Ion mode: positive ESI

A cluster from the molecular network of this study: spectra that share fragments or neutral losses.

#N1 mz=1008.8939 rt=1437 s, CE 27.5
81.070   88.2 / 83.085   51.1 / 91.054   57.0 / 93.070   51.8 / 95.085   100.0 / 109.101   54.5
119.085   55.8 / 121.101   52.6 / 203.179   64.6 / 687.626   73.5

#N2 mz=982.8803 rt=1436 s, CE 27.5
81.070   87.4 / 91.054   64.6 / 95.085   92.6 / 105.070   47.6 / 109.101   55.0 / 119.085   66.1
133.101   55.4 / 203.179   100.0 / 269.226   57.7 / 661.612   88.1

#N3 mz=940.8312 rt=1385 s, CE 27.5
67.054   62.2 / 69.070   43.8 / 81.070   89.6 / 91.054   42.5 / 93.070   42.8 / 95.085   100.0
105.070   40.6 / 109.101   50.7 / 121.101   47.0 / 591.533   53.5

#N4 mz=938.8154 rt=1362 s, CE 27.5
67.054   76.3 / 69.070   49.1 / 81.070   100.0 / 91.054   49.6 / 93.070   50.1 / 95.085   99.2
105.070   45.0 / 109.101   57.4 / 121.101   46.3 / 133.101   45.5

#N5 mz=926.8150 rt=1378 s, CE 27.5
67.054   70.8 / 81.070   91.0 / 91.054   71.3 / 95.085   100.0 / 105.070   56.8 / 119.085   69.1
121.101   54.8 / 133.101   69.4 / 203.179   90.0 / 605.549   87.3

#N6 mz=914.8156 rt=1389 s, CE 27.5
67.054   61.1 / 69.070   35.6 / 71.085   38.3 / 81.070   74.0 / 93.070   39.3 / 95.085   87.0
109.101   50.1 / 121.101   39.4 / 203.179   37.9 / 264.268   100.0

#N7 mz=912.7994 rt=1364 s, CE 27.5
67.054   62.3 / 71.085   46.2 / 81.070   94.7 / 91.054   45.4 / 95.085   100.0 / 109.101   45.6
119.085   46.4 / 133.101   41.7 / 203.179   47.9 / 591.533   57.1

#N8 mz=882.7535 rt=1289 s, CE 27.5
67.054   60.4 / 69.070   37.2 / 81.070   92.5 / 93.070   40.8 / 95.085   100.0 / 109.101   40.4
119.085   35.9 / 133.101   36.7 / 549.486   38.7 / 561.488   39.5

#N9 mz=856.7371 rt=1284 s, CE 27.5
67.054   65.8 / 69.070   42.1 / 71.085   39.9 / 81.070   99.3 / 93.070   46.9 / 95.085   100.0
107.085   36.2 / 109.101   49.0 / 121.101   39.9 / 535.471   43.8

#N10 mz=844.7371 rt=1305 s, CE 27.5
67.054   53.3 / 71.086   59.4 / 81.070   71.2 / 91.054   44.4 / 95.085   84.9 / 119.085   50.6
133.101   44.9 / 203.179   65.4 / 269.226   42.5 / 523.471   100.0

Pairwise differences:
N4 - N5: 12.000 (+C)
N4 - N7: 26.016 (+C2H2)
N3 - N4: 2.016 (+H2)
N4 - N8: 56.062 (+C4H8)
N4 - N9: 82.078 (+C6H10)
N4 - N6: 24.000 (+C2)
N1 - N5: 82.079 (+C6H10)
N2 - N5: 56.065 (+C4H8)
N5 - N10: 82.078 (+C6H10)

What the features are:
N4: Likely formula C60H104O6 ([M+NH4]+, ion C60H108NO6+). Class: Glycerolipids.
N5: Likely formula C59H104O6 ([M+NH4]+, ion C59H108NO6+). Class: Glycerolipids.
N7: The ion is C58H106NO6+. Class: Glycerolipids.
N3: Likely formula C60H106O6 ([M+NH4]+, ion C60H110NO6+).
N8: Likely formula C56H96O6 ([M+NH4]+, ion C56H100NO6+). Confidence 0.94.
N9: The ion is C54H98NO6+. Class: Glycerolipids. Confidence 0.99.
N6: The ion is C58H108NO6+.
N1: The ion is C65H118NO6+. Confidence 1.00.
N2: Peaks explained: 203.179 C15H23+, 95.085 C7H11+. The ion is C63H116NO6+. Confidence 0.99.
N10: Likely formula C53H94O6 ([M+NH4]+, ion C53H98NO6+). Confidence 0.98.
